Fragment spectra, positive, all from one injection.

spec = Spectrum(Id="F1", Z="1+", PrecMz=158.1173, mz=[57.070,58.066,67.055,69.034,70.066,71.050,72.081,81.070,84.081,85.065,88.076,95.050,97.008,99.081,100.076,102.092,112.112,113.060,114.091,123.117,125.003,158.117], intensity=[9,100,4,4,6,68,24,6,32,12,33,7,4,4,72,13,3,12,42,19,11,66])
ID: The ion is C8H16NO2+. Confidence 0.95. Observed at 16 s.
Peak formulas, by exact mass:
57.070 C4H9+ (C4H7NO2 lost)
58.066 C3H8N+ (C5H8O2 lost)
67.055 C5H7+ (C3H9NO2 lost)
69.034 C4H5O+ (C4H11NO lost)
70.066 C4H8N+ (C4H8O2 lost)
71.050 C4H7O+ (C4H9NO lost)
72.081 C4H10N+ (C4H6O2 lost)
81.070 C6H9+ (C2H7NO2 lost)
84.081 C5H10N+ (C3H6O2 lost)
85.065 C5H9O+ (C3H7NO lost)
88.076 C4H10NO+ (C4H6O lost)
95.050 C6H7O+ (C2H9NO lost)
99.081 C6H11O+ (C2H5NO lost)
100.076 C5H10NO+ (C3H6O lost)
102.092 C5H12NO+ (C3H4O lost)
113.060 C6H9O2+ (C2H7N lost)
114.091 C6H12NO+ (C2H4O lost)
158.117 C8H16NO2+ precursor

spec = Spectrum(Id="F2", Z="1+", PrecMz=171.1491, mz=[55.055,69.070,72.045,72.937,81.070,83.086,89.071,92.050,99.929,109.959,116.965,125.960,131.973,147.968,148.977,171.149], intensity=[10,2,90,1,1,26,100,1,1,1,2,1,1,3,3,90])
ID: Likely formula C9H18N2O ([M+H]+, ion C9H19N2O+). Confidence 0.90. Observed at 14 s.
Ranked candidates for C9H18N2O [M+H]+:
0.28 3-Cyclohexyl-1,1-dimethylurea, CN(C)C(=O)NC1CCCCC1
0.72 none of these
Peak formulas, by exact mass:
55.055 C4H7+ (C5H12N2O lost)
72.045 C3H6NO+ (C6H13N lost)
83.086 C6H11+ (C3H8N2O lost)
89.071 C3H9N2O+ (C6H10 lost)
171.149 C9H19N2O+ precursor

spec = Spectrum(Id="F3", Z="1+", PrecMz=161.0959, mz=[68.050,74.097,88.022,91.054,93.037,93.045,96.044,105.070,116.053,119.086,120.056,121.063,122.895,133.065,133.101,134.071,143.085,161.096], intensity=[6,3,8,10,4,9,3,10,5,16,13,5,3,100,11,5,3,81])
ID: The ion is C11H13O+. Confidence 1.00. Observed at 10 s.
Ranked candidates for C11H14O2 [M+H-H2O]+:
0.12 3-(4-ethylphenyl)propanoic Acid, CCc1ccc(CCC(=O)O)cc1
0.06 Ethyl 3-phenylpropionate, CCOC(=O)CCc1ccccc1
0.82 none of these
Peak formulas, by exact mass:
91.054 C7H7+ (C4H6O lost)
105.070 C8H9+ (C3H4O lost)
119.086 C9H11+ (C2H2O lost)
133.065 C9H9O+ (C2H4 lost)
133.101 C10H13+ (CO lost)
161.096 C11H13O+ precursor

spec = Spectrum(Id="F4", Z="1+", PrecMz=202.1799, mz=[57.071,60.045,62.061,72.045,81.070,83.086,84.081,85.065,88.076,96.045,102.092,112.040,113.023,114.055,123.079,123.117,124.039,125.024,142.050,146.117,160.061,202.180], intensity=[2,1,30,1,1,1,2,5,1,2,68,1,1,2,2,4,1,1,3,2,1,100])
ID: Putatively 4-Hydroxy-1-(2-hydroxyethyl)-2,2,6,6-tetramethylpiperidine (C11H23NO2, [M+H]+): CC1(C)CC(O)CC(C)(C)N1CCO A positional isomer or stereoisomer could give the same spectrum. Observed at 17 s.
Peak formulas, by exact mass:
62.061 C2H8NO+ (C9H16O lost)
81.070 C6H9+ (C5H15NO2 lost)
83.086 C6H11+ (C5H13NO2 lost)
84.081 C5H10N+ tetrahydropyridinium (piperidine type)
85.065 C5H9O+ (C6H15NO lost)
88.076 C4H10NO+ (C7H14O lost)
102.092 C5H12NO+ (C6H12O lost)
123.117 C9H15+ (C2H9NO2 lost)
146.117 C7H16NO2+ (C4H8 lost)
202.180 C11H24NO2+ precursor

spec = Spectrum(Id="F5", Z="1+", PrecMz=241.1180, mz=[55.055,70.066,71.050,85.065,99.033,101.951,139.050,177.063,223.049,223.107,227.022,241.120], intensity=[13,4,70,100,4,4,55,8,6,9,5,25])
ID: The ion is C11H17N2O4+. Confidence 0.97. Observed at 22 s.
Ranked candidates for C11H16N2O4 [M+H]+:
0.12 C=Cc1cn(CCC(CO)CO)c(=O)[nH]c1=O
0.04 COCC(O)CCNC(=O)c1cccc(=O)[nH]1
0.84 none of these
Peak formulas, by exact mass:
55.055 C4H7+ (C7H10N2O4 lost)
70.066 C4H8N+ (C7H9NO4 lost)
71.050 C4H7O+ (C7H10N2O3 lost)
85.065 C5H9O+ (C6H8N2O3 lost)
139.050 C6H7N2O2+ (C5H10O2 lost)
223.107 C11H15N2O3+ (H2O lost)
241.120 C11H17N2O4+ precursor

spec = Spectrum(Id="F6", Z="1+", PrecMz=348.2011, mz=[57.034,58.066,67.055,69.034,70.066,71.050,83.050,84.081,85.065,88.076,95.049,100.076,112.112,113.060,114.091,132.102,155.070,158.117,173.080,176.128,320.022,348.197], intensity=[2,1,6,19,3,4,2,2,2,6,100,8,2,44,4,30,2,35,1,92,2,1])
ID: The ion is C16H30NO7+. Confidence 0.98. Observed at 18 s.
Peak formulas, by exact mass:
67.055 C5H7+
69.034 C4H5O+
71.050 C4H7O+
88.076 C4H10NO+
95.049 C6H7O+
100.076 C5H10NO+
113.060 C6H9O2+
132.102 C6H14NO2+
158.117 C8H16NO2+ (C8H14O5 lost)
176.128 C8H18NO3+ (C8H12O4 lost)

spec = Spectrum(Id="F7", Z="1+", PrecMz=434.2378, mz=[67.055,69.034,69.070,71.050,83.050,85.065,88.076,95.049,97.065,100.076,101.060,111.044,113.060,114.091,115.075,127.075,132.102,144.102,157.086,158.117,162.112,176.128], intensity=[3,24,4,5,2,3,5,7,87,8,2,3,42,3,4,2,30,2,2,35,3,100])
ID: The ion is C20H36NO9+. Likely class: Organooxygen compounds. Confidence 0.96. Observed at 17 s.
Peak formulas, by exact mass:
69.034 C4H5O+
69.070 C5H9+
71.050 C4H7O+
88.076 C4H10NO+
95.049 C6H7O+
97.065 C6H9O+
100.076 C5H10NO+
113.060 C6H9O2+
115.075 C6H11O2+
132.102 C6H14NO2+
158.117 C8H16NO2+
176.128 C8H18NO3+

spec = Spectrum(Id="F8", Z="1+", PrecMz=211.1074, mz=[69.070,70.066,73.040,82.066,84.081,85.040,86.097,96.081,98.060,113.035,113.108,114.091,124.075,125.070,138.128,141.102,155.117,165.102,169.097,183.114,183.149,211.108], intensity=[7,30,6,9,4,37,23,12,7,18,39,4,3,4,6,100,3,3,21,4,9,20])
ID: The ion is C10H15N2O3+. Likely class: Carboxylic acids and derivatives. Confidence 0.99. Observed at 23 s.
Peak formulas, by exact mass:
69.070 C5H9+ (C5H6N2O3 lost)
70.066 C4H8N+ (C6H7NO3 lost)
73.040 C2H5N2O+ (C8H10O2 lost)
82.066 C5H8N+ (C5H7NO3 lost)
85.040 C3H5N2O+ (C7H10O2 lost)
86.097 C5H12N+ (C5H3NO3 lost)
96.081 C6H10N+ (C4H5NO3 lost)
98.060 C5H8NO+ (C5H7NO2 lost)
113.035 C4H5N2O2+ (C6H10O lost)
113.108 C6H13N2+ (C4H2O3 lost)
141.102 C7H13N2O+ (C3H2O2 lost)
169.097 C8H13N2O2+ (C2H2O lost)
183.114 C9H15N2O2+ (CO lost)
211.108 C10H15N2O3+ precursor

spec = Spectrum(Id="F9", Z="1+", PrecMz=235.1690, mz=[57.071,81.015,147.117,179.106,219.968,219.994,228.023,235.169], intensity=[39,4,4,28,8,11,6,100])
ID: Likely formula C15H22O2 ([M+H]+, ion C15H23O2+). Confidence 0.97. Observed at 11 s.
Ranked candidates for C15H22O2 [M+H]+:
0.49 3,5-Ditert-butyl-4-hydroxybenzaldehyde, CC(C)(C)c1cc(C=O)cc(C(C)(C)C)c1O
0.07 3,5-Di-tert-butylsalicylaldehyde, CC(C)(C)c1cc(C=O)c(O)c(C(C)(C)C)c1
0.44 none of these
Peak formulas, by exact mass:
57.071 C4H9+ (C11H14O2 lost)
147.117 C11H15+ (C4H8O2 lost)
179.106 C11H15O2+ (C4H8 lost)
235.169 C15H23O2+ precursor

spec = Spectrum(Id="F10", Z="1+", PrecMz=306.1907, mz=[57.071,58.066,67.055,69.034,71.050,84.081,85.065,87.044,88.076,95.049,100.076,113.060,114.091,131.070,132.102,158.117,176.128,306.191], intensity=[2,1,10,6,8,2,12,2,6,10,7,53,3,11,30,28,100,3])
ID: The ion is C14H28NO6+. Confidence 0.99. Observed at 16 s.
Peak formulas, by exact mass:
67.055 C5H7+
69.034 C4H5O+
71.050 C4H7O+
85.065 C5H9O+
88.076 C4H10NO+
95.049 C6H7O+
100.076 C5H10NO+
113.060 C6H9O2+ (C8H19NO4 lost)
131.070 C6H11O3+ (C8H17NO3 lost)
132.102 C6H14NO2+ (C8H14O4 lost)
158.117 C8H16NO2+ (C6H12O4 lost)
176.128 C8H18NO3+ (C6H10O3 lost)
306.191 C14H28NO6+ precursor

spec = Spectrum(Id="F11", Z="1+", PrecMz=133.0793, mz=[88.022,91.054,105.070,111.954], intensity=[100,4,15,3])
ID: Likely formula C5H12N2S ([M+H]+, ion C5H13N2S+). Likely class: Thioureas. Confidence 0.99. Observed at 6 s.
Ranked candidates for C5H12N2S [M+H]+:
0.49 Tetramethylthiourea, CN(C)C(=S)N(C)C
0.51 none of these
Peak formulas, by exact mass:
88.022 C3H6NS+ (C2H7N lost)

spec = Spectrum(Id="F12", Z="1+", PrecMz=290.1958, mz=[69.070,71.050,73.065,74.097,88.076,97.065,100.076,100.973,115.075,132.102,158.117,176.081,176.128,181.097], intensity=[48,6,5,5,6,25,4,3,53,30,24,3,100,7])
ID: The ion is C14H28NO5+. Confidence 0.98. Observed at 21 s.
Peak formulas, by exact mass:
69.070 C5H9+
71.050 C4H7O+
73.065 C4H9O+
74.097 C4H12N+
88.076 C4H10NO+
97.065 C6H9O+ (C8H19NO4 lost)
100.076 C5H10NO+ (C9H18O4 lost)
115.075 C6H11O2+ (C8H17NO3 lost)
132.102 C6H14NO2+ (C8H14O3 lost)
158.117 C8H16NO2+ (C6H12O3 lost)
176.128 C8H18NO3+ (C6H10O2 lost)

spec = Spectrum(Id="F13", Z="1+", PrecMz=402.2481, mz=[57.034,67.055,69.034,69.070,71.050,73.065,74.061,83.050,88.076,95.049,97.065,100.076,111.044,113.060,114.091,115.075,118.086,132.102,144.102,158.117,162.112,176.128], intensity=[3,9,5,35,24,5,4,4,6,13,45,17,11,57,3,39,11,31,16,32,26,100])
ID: The ion is C20H36NO7+. Confidence 0.96. Observed at 17 s.
Peak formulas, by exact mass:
67.055 C5H7+
69.034 C4H5O+
69.070 C5H9+
71.050 C4H7O+
73.065 C4H9O+
74.061 C3H8NO+
88.076 C4H10NO+
95.049 C6H7O+
97.065 C6H9O+
100.076 C5H10NO+
111.044 C6H7O2+
113.060 C6H9O2+
115.075 C6H11O2+
118.086 C5H12NO2+
132.102 C6H14NO2+
144.102 C7H14NO2+
158.117 C8H16NO2+
162.112 C7H16NO3+
176.128 C8H18NO3+

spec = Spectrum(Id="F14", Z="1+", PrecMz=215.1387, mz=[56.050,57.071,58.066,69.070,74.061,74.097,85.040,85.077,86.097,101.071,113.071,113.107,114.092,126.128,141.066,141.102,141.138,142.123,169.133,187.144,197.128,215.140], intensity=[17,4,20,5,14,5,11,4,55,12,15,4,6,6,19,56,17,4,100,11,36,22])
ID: Likely formula C10H18N2O3 ([M+H]+, ion C10H19N2O3+). Confidence 0.99. Observed at 23 s.
Ranked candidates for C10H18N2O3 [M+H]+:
0.20 CC(C)CC1NC(=O)C(C(C)O)NC1=O
0.08 3-butan-2-yl-6-(1-hydroxyethyl)piperazine-2,5-dione, CCC(C)C1NC(=O)C(C(C)O)NC1=O (in silico)
0.72 none of these
Peak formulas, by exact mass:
56.050 C3H6N+ (C7H13NO3 lost)
57.071 C4H9+ (C6H10N2O3 lost)
58.066 C3H8N+ (C7H11NO3 lost)
69.070 C5H9+ (C5H10N2O3 lost)
74.061 C3H8NO+ (C7H11NO2 lost)
74.097 C4H12N+ (C6H7NO3 lost)
85.040 C3H5N2O+ (C7H14O2 lost)
85.077 C4H9N2+ (C6H10O3 lost)
86.097 C5H12N+ (C5H7NO3 lost)
101.071 C4H9N2O+ (C6H10O2 lost)
113.071 C5H9N2O+ (C5H10O2 lost)
113.107 C6H13N2+ (C4H6O3 lost)
114.092 C6H12NO+ (C4H7NO2 lost)
126.128 C8H16N+ (C2H3NO3 lost)
141.066 C6H9N2O2+ (C4H10O lost)
141.102 C7H13N2O+ (C3H6O2 lost)
141.138 C8H17N2+ (C2H2O3 lost)
142.123 C8H16NO+ (C2H3NO2 lost)
169.133 C9H17N2O+ (CH2O2 lost)
187.144 C9H19N2O2+ (CO lost)
197.128 C10H17N2O2+ (H2O lost)
215.140 C10H19N2O3+ precursor

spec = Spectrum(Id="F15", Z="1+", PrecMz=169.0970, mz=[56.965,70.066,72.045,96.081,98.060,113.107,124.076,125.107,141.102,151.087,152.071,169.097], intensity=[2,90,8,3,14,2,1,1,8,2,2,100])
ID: The ion is C8H13N2O2+. Likely class: Carboxylic acids and derivatives. Possibly formed in the source. Confidence 1.00. Observed at 18 s.
Peak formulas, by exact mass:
70.066 C4H8N+ (C4H5NO2 lost)
72.045 C3H6NO+ (C5H7NO lost)
98.060 C5H8NO+ (C3H5NO lost)
141.102 C7H13N2O+ (CO lost)
169.097 C8H13N2O2+ precursor

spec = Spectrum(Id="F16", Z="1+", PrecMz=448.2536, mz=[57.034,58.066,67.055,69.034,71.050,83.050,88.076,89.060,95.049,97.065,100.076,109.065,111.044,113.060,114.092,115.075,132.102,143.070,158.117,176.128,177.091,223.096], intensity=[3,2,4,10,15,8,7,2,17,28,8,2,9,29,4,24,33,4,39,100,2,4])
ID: The ion is C21H38NO9+. Confidence 0.92. Observed at 17 s.
Peak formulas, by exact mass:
69.034 C4H5O+
71.050 C4H7O+
83.050 C5H7O+
88.076 C4H10NO+
95.049 C6H7O+
97.065 C6H9O+
100.076 C5H10NO+
111.044 C6H7O2+
113.060 C6H9O2+
114.092 C6H12NO+
115.075 C6H11O2+
132.102 C6H14NO2+
143.070 C7H11O3+
158.117 C8H16NO2+
176.128 C8H18NO3+
223.096 C12H15O4+

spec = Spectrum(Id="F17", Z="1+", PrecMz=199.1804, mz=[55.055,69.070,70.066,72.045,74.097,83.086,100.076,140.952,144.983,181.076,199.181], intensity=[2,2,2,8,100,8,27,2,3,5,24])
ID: Likely formula C11H22N2O ([M+H]+, ion C11H23N2O+). Likely class: Organic carbonic acids and derivatives. Confidence 0.96. Observed at 15 s.
Ranked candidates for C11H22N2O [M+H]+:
0.20 3-cyclohexyl-1,1-diethylurea, CCN(CC)C(=O)NC1CCCCC1
0.80 none of these
Peak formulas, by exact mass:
72.045 C3H6NO+ (C8H17N lost)
74.097 C4H12N+ (C7H11NO lost)
83.086 C6H11+ (C5H12N2O lost)
100.076 C5H10NO+ (C6H13N lost)
199.181 C11H23N2O+ precursor

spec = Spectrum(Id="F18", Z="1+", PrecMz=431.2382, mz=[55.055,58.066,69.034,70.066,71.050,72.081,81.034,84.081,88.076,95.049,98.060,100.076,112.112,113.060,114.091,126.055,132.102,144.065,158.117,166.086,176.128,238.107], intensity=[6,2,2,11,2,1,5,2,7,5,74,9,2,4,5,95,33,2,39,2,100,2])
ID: The ion is C20H35N2O8+. Another ion of the same compound would help confirm this. Confidence 0.93. Observed at 17 s.
Peak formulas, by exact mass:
55.055 C4H7+
70.066 C4H8N+
81.034 C5H5O+
88.076 C4H10NO+
95.049 C6H7O+
98.060 C5H8NO+
100.076 C5H10NO+
113.060 C6H9O2+
114.091 C6H12NO+
126.055 C6H8NO2+
132.102 C6H14NO2+
158.117 C8H16NO2+
176.128 C8H18NO3+

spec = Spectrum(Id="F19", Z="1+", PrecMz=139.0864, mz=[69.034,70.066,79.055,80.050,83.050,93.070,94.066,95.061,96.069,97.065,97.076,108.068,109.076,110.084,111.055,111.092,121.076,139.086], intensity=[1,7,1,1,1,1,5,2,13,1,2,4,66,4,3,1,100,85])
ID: Likely formula C7H10N2O ([M+H]+, ion C7H11N2O+). Confidence 0.92. Observed at 23 s.
Ranked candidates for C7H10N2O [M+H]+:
0.30 2-(3-methylpyrazin-2-yl)ethanol, Cc1nccnc1CCO
0.21 2-(6-methylpyrazin-2-yl)ethanol, Cc1cncc(CCO)n1
0.05 2-(5-methylpyrazin-2-yl)ethanol, Cc1cnc(CCO)cn1
0.03 3-(2-methyl-1H-imidazol-5-yl)prop-2-en-1-ol, Cc1ncc(C=CCO)[nH]1
0.41 none of these
Peak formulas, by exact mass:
70.066 C4H8N+ (C3H3NO lost)
94.066 C6H8N+ (CH3NO lost)
109.076 C6H9N2+ (CH2O lost)
121.076 C7H9N2+ (H2O lost)
139.086 C7H11N2O+ precursor

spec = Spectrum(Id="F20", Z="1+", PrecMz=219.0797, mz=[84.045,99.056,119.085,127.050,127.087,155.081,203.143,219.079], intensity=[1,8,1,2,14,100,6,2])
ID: Likely formula C8H14N2O3S ([M+H]+, ion C8H15N2O3S+). Confidence 0.98. Observed at 20 s.
Ranked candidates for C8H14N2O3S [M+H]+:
0.10 CC1NC(=O)C(CC[S+](C)[O-])NC1=O (in silico)
0.90 none of these
Peak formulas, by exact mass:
99.056 C4H7N2O+ (C4H8O2S lost)
127.087 C6H11N2O+ (C2H4O2S lost)
155.081 C7H11N2O2+ (CH4OS lost)
219.079 C8H15N2O3S+ precursor

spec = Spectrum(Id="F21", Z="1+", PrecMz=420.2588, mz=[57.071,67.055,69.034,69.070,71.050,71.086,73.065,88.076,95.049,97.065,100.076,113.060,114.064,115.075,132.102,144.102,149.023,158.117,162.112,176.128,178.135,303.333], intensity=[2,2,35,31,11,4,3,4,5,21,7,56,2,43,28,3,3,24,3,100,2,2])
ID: The ion is C20H38NO8+. Confidence 0.96. Observed at 23 s.
Peak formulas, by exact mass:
69.034 C4H5O+
69.070 C5H9+
71.050 C4H7O+
71.086 C5H11+
95.049 C6H7O+
97.065 C6H9O+
100.076 C5H10NO+
113.060 C6H9O2+
115.075 C6H11O2+
132.102 C6H14NO2+
158.117 C8H16NO2+
176.128 C8H18NO3+

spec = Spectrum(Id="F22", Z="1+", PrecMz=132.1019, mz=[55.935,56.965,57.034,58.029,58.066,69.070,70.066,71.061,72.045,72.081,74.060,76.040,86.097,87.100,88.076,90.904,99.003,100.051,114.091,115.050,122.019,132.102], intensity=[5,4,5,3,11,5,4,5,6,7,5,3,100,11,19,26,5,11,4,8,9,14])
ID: Likely formula C6H13NO2 ([M+H]+, ion C6H14NO2+). Confidence 0.97. Observed at 19 s.
Peak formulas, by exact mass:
57.034 C3H5O+ (C3H9NO lost)
58.066 C3H8N+ (C3H6O2 lost)
69.070 C5H9+ (CH5NO2 lost)
72.045 C3H6NO+ (C3H8O lost)
72.081 C4H10N+ (C2H4O2 lost)
74.060 C3H8NO+ (C3H6O lost)
86.097 C5H12N+ (CH2O2 lost)
88.076 C4H10NO+ (C2H4O lost)
132.102 C6H14NO2+ precursor

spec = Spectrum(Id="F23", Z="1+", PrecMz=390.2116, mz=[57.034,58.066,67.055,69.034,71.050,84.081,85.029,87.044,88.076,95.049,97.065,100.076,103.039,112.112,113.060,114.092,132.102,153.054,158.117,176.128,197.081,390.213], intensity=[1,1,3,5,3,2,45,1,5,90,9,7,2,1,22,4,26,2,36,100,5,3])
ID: The ion is C18H32NO8+. Likely class: Organooxygen compounds. Confidence 0.97. Observed at 18 s.
Peak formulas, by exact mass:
69.034 C4H5O+
85.029 C4H5O2+
88.076 C4H10NO+
95.049 C6H7O+
97.065 C6H9O+
100.076 C5H10NO+
113.060 C6H9O2+
114.092 C6H12NO+
132.102 C6H14NO2+
158.117 C8H16NO2+
176.128 C8H18NO3+
197.081 C10H13O4+ (C8H19NO4 lost)
390.213 C18H32NO8+ precursor

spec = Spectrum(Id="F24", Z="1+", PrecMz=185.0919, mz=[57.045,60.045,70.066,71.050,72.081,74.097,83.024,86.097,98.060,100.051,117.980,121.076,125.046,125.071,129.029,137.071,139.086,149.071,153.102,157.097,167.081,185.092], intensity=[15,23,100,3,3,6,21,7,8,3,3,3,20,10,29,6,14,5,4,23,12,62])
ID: The ion is C8H13N2O3+. Likely class: Carboxylic acids and derivatives. Confidence 1.00. Observed at 19 s.
Ranked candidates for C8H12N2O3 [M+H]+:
0.47 O=C1NC(CO)C(=O)N2CCCC12
0.53 none of these
Peak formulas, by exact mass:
57.045 C2H5N2+ (C6H8O3 lost)
60.045 C2H6NO+ (C6H7NO2 lost)
70.066 C4H8N+ (C4H5NO3 lost)
83.024 C3H3N2O+ (C5H10O2 lost)
86.097 C5H12N+ (C3HNO3 lost)
98.060 C5H8NO+ (C3H5NO2 lost)
125.071 C6H9N2O+ (C2H4O2 lost)
129.029 C4H5N2O3+ (C4H8 lost)
137.071 C7H9N2O+ (CH4O2 lost)
139.086 C7H11N2O+ (CH2O2 lost)
149.071 C8H9N2O+ (2 H2O lost)
157.097 C7H13N2O2+ (CO lost)
167.081 C8H11N2O2+ (H2O lost)
185.092 C8H13N2O3+ precursor

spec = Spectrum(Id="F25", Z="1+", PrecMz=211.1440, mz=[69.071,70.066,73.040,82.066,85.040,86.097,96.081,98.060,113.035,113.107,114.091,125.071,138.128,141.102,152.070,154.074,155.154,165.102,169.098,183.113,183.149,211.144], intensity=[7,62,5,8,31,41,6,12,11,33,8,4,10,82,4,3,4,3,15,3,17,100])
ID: The ion is C11H19N2O2+. Likely class: Carboxylic acids and derivatives. Confidence 1.00. Observed at 20 s.
Peak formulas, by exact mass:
69.071 C5H9+ (C6H10N2O2 lost)
70.066 C4H8N+ (C7H11NO2 lost)
73.040 C2H5N2O+ (C9H14O lost)
82.066 C5H8N+ (C6H11NO2 lost)
85.040 C3H5N2O+ (C8H14O lost)
86.097 C5H12N+ (C6H7NO2 lost)
96.081 C6H10N+ (C5H9NO2 lost)
98.060 C5H8NO+ (C6H11NO lost)
113.035 C4H5N2O2+ (C7H14 lost)
113.107 C6H13N2+ (C5H6O2 lost)
114.091 C6H12NO+ (C5H7NO lost)
125.071 C6H9N2O+ (C5H10O lost)
138.128 C9H16N+ (C2H3NO2 lost)
141.102 C7H13N2O+ (C4H6O lost)
152.070 C8H10NO2+ (C3H9N lost)
155.154 C9H19N2+ (C2O2 lost)
169.098 C8H13N2O2+ (C3H6 lost)
183.149 C10H19N2O+ (CO lost)
211.144 C11H19N2O2+ precursor

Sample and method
Organism: Streptomyces sp.
Instrument: Q Exactive HF
Project: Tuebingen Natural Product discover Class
Tags: Natural compounds, Streptomyces
Accession: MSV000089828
